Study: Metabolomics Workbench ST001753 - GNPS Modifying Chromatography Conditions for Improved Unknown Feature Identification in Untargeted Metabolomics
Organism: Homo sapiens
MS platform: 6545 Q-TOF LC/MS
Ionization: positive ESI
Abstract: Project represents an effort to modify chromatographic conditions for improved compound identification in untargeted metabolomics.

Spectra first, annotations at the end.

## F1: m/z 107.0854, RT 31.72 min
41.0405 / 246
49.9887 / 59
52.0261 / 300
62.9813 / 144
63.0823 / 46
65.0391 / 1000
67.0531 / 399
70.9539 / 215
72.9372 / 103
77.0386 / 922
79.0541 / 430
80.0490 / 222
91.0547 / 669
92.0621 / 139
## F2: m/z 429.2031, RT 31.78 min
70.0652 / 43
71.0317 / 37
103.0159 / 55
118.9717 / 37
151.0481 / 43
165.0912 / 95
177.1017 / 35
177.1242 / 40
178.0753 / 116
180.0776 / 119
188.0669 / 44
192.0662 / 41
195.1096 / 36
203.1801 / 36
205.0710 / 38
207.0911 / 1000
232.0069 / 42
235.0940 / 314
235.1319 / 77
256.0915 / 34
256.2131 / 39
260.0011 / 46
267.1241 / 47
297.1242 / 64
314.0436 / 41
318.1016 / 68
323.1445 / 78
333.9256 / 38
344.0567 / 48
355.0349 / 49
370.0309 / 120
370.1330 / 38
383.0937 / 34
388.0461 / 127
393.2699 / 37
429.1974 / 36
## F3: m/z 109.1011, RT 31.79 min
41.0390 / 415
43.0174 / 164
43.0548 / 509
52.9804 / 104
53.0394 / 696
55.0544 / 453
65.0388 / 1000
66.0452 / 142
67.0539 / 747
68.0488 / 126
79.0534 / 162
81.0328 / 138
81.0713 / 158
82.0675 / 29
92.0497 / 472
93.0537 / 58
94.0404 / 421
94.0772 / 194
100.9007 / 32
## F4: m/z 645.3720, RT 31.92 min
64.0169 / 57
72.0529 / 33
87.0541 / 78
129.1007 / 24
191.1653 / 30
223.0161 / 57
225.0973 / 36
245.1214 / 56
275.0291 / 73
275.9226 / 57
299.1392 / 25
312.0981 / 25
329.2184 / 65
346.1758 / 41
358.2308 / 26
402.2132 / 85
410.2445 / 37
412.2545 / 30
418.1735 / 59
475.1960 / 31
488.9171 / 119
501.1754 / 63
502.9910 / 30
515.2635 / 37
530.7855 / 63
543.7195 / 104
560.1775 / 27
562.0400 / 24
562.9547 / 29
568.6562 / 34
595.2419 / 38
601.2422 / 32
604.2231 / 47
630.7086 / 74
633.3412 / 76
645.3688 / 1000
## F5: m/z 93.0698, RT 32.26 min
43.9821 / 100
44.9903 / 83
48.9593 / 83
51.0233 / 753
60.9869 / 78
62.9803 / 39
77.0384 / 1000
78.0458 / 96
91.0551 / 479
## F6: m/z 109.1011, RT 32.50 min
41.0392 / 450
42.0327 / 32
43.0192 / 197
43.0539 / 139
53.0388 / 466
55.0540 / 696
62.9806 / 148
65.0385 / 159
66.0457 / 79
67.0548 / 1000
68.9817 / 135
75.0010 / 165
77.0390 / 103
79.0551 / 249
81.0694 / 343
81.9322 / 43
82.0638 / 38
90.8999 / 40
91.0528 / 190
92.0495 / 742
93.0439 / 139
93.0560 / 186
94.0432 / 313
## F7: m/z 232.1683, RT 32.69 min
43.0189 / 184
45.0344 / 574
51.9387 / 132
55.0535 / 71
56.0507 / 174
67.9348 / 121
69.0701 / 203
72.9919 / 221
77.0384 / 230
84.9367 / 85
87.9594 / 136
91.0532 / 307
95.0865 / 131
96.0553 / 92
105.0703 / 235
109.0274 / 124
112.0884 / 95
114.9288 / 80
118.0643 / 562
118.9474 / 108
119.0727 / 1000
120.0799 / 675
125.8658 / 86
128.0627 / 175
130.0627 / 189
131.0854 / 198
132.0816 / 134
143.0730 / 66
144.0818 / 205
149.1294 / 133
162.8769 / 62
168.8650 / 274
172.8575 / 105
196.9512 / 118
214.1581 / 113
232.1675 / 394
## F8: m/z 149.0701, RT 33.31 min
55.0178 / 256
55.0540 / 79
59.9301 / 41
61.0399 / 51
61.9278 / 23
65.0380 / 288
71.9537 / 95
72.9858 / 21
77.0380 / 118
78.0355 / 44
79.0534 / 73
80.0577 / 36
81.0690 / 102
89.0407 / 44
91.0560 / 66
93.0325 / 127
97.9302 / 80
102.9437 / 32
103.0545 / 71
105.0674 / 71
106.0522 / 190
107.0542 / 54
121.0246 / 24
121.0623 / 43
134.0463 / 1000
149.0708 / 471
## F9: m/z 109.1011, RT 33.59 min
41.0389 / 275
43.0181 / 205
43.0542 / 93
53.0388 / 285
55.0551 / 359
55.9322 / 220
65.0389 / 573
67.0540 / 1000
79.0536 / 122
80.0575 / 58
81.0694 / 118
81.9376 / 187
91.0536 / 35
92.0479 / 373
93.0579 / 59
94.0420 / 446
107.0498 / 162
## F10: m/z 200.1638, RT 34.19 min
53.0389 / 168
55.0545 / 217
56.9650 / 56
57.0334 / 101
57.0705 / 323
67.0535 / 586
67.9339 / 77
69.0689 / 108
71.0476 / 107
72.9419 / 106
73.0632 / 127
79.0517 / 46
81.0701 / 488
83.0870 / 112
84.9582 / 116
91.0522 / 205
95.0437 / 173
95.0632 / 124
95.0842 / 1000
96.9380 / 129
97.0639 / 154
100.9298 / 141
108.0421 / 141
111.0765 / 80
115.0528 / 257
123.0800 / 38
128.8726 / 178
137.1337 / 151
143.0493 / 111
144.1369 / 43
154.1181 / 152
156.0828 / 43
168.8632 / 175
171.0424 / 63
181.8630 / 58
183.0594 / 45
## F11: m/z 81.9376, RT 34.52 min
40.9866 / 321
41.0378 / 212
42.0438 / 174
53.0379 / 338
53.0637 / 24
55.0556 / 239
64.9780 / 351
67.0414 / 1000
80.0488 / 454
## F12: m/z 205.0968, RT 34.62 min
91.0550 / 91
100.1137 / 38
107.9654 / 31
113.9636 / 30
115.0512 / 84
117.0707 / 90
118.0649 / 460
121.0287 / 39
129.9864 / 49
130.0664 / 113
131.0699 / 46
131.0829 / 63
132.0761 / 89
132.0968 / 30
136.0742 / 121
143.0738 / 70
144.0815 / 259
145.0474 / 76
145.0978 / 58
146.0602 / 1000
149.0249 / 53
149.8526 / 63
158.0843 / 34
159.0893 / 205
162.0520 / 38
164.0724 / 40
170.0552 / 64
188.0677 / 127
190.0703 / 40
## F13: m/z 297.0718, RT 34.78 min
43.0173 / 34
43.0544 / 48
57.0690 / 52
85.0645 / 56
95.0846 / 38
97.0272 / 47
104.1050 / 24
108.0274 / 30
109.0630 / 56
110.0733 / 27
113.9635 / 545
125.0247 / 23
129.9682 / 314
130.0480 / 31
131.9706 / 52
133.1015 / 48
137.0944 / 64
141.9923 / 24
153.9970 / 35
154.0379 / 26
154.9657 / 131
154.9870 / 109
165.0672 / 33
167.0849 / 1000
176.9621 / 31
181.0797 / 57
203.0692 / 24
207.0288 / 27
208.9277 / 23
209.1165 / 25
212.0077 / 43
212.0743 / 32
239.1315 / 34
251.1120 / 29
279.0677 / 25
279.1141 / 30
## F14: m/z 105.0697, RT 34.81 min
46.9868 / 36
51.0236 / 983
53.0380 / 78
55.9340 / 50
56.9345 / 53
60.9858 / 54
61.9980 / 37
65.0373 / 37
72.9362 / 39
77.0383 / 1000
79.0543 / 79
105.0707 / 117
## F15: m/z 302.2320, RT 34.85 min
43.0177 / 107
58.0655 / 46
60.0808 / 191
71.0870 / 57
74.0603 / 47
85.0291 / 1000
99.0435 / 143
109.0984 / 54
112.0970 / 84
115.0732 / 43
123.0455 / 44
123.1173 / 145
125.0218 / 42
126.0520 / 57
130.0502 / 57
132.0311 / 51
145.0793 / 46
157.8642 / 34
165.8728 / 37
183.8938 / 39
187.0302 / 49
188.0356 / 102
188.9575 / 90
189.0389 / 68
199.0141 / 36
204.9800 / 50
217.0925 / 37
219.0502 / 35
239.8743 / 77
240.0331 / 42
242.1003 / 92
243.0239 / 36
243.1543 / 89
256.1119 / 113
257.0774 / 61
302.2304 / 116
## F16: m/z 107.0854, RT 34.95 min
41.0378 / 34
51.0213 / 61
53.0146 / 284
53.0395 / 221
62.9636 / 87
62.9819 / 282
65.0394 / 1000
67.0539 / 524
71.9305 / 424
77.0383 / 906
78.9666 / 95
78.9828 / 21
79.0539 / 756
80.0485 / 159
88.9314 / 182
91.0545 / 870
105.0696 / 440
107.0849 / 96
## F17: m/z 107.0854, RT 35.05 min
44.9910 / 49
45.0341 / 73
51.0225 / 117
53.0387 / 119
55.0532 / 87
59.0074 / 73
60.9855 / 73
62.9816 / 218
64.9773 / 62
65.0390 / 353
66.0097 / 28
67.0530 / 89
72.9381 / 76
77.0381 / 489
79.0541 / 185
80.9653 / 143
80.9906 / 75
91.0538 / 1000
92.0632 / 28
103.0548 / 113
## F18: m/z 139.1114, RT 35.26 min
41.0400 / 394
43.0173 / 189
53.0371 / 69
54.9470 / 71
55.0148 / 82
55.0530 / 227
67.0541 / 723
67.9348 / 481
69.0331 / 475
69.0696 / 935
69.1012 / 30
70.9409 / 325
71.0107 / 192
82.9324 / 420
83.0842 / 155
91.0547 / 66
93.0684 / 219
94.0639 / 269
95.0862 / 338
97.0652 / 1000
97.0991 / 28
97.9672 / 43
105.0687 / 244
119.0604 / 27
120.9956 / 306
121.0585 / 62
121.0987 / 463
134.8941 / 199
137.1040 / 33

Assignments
F1 (107.0854): Ion formula C8H11+; adduct and structure open. (p = 1.00).
Peaks: 91.0547: C7H7+ (CH4 lost) | 79.0541: C6H7+ (C2H4 lost) | 77.0386: C6H5+ (C2H6 lost) | 67.0531: C5H7+ (C3H4 lost) | 65.0391: C5H5+ (C3H6 lost)
F2 (429.2031): Ion formula C24H25N6O2+; adduct and structure open.
Peaks: 429.1974: precursor | 318.1016: C22H12N3+ (C2H13N3O2 lost) | 267.1241: C15H15N4O+ (C9H10N2O lost) | 235.0940: C9H11N6O2+ (C15H14 lost) | 207.0911: C14H11N2+ | 180.0776: C8H10N3O2+ | 165.0912: C10H13O2+ | 70.0652: C4H8N+
F3 (109.1011): Ion formula C8H13+; adduct and structure open.
Peaks: 79.0534: C6H7+ (C2H6 lost) | 67.0539: C5H7+ (C3H6 lost) | 65.0388: C5H5+ (C3H8 lost) | 55.0544: C4H7+ (C4H6 lost) | 53.0394: C4H5+ (C4H8 lost) | 43.0548: C3H7+ (C5H6 lost) | 41.0390: C3H5+ (C5H8 lost)
F4 (645.3720): Not annotated.
F5 (93.0698): Ion formula C7H9+; adduct and structure open.
Peaks: 77.0384: C6H5+ (CH4 lost) | 51.0233: C4H3+ (C3H6 lost)
F6 (109.1011): Ion formula C8H13+; adduct and structure open. (p = 0.96).
Peaks: 81.0694: C6H9+ (C2H4 lost) | 79.0551: C6H7+ (C2H6 lost) | 67.0548: C5H7+ (C3H6 lost) | 65.0385: C5H5+ (C3H8 lost) | 55.0540: C4H7+ (C4H6 lost) | 53.0388: C4H5+ (C4H8 lost) | 43.0539: C3H7+ (C5H6 lost) | 41.0392: C3H5+ (C5H8 lost)
F7 (232.1683): Ion C15H22NO+, likely [M+H]+ of C15H21NO; structure open. (p = 0.82).
Peaks: 232.1675: precursor | 214.1581: C15H20N+ (H2O lost) | 132.0816: C9H10N+ (C6H12O lost) | 131.0854: C10H11+ (C5H11NO lost) | 120.0799: C8H10N+ (C7H12O lost) | 118.0643: C8H8N+ (C7H14O lost) | 105.0703: C8H9+ (C7H13NO lost) | 95.0865: C7H11+ (C8H11NO lost) | 91.0532: C7H7+ (C8H15NO lost) | 77.0384: C6H5+ (C9H17NO lost) | 69.0701: C5H9+ (C10H13NO lost) | 55.0535: C4H7+ (C11H15NO lost) | 45.0344: C2H5O+ (C13H17N lost) | 43.0189: C2H3O+ (C13H19N lost)
F8 (149.0701): Ion C8H9N2O+, likely [M+H]+ of C8H8N2O; structure open.
Chance of each structure for C8H8N2O [M+H]+: 5-methoxybenzimidazole, COc1ccc2nc[nH]c2c1 0.46 | none of these 0.54
Peaks: 149.0708: precursor | 93.0325: C6H5O+ (C2H4N2 lost) | 81.0690: C6H9+ (C2N2O lost) | 79.0534: C6H7+ (C2H2N2O lost) | 77.0380: C6H5+ (C2H4N2O lost) | 65.0380: C5H5+ (C3H4N2O lost) | 55.0540: C4H7+ (C4H2N2O lost) | 55.0178: C3H3O+ (C5H6N2 lost)
F9 (109.1011): Ion formula C8H13+; adduct and structure open. (p = 0.96).
Peaks: 81.0694: C6H9+ (C2H4 lost) | 79.0536: C6H7+ (C2H6 lost) | 67.0540: C5H7+ (C3H6 lost) | 65.0389: C5H5+ (C3H8 lost) | 55.0551: C4H7+ (C4H6 lost) | 53.0388: C4H5+ (C4H8 lost) | 43.0542: C3H7+ (C5H6 lost) | 41.0389: C3H5+ (C5H8 lost)
F10 (200.1638): Ion formula C11H22NO2+; adduct and structure open. (p = 0.97).
Peaks: 144.1369: C8H18NO+ (C3H4O lost) | 97.0639: C6H9O+ (C5H13NO lost) | 95.0842: C7H11+ (C4H11NO2 lost) | 81.0701: C6H9+ (C5H13NO2 lost) | 69.0689: C5H9+ (C6H13NO2 lost) | 67.0535: C5H7+ (C6H15NO2 lost) | 57.0705: C4H9+ (C7H13NO2 lost) | 57.0334: C3H5O+ (C8H17NO lost) | 55.0545: C4H7+ (C7H15NO2 lost) | 53.0389: C4H5+ (C7H17NO2 lost)
F11 (81.9376): No confident match or formula.
F12 (205.0968): [M+H]+ of C11H12N2O2. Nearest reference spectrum Tryptophan, NC(Cc1c[nH]c2ccccc12)C(=O)O; the fit is partial, so an isomer is as likely.
Peaks: 146.0602: C9H8NO+ (C2H5NO lost) | 144.0815: C10H10N+ (CH3NO2 lost) | 118.0649: C8H8N+ (C3H5NO2 lost) | 117.0707: C9H9+ (C2H4N2O2 lost) | 115.0512: C4H7N2O2+ (C7H6 lost) | 91.0550: C7H7+ (C4H6N2O2 lost)
F13 (297.0718): Unknown.
F14 (105.0697): Ion formula C8H9+; adduct and structure open. (p = 1.00).
Peaks: 105.0707: precursor | 79.0543: C6H7+ (C2H2 lost) | 77.0383: C6H5+ (C2H4 lost) | 53.0380: C4H5+ (C4H4 lost) | 51.0236: C4H3+ (C4H6 lost)
F15 (302.2320): Ion formula C16H32NO4+; adduct and structure open. Likely class: Fatty Acyls.
Peaks: 302.2304: precursor | 130.0502: C5H8NO3+ (C11H24O lost) | 125.0218: C6H5O3+ (C10H27NO lost) | 123.1173: C9H15+ (C7H17NO4 lost) | 99.0435: C5H7O2+ | 85.0291: C4H5O2+ | 74.0603: C3H8NO+ | 60.0808: C3H10N+ | 58.0655: C3H8N+ | 43.0177: C2H3O+
F16 (107.0854): Ion formula C8H11+; adduct and structure open. (p = 1.00).
Peaks: 107.0849: precursor | 91.0545: C7H7+ (CH4 lost) | 79.0539: C6H7+ (C2H4 lost) | 77.0383: C6H5+ (C2H6 lost) | 67.0539: C5H7+ (C3H4 lost) | 65.0394: C5H5+ (C3H6 lost) | 53.0395: C4H5+ (C4H6 lost)
F17 (107.0854): Ion formula C8H11+; adduct and structure open. (p = 1.00).
Peaks: 91.0538: C7H7+ (CH4 lost) | 79.0541: C6H7+ (C2H4 lost) | 77.0381: C6H5+ (C2H6 lost) | 67.0530: C5H7+ (C3H4 lost) | 65.0390: C5H5+ (C3H6 lost) | 55.0532: C4H7+ (C4H4 lost) | 53.0387: C4H5+ (C4H6 lost) | 51.0225: C4H3+ (C4H8 lost)
F18 (139.1114): Ion formula C9H15O+; adduct and structure open. (p = 1.00).
Peaks: 105.0687: C8H9+ (CH6O lost) | 97.0652: C6H9O+ (C3H6 lost) | 95.0862: C7H11+ (C2H4O lost) | 93.0684: C7H9+ (C2H6O lost) | 91.0547: C7H7+ (C2H8O lost) | 83.0842: C6H11+ (C3H4O lost) | 69.0696: C5H9+ (C4H6O lost) | 69.0331: C4H5O+ (C5H10 lost) | 67.0541: C5H7+ (C4H8O lost) | 55.0530: C4H7+ (C5H8O lost) | 43.0173: C2H3O+ (C7H12 lost)
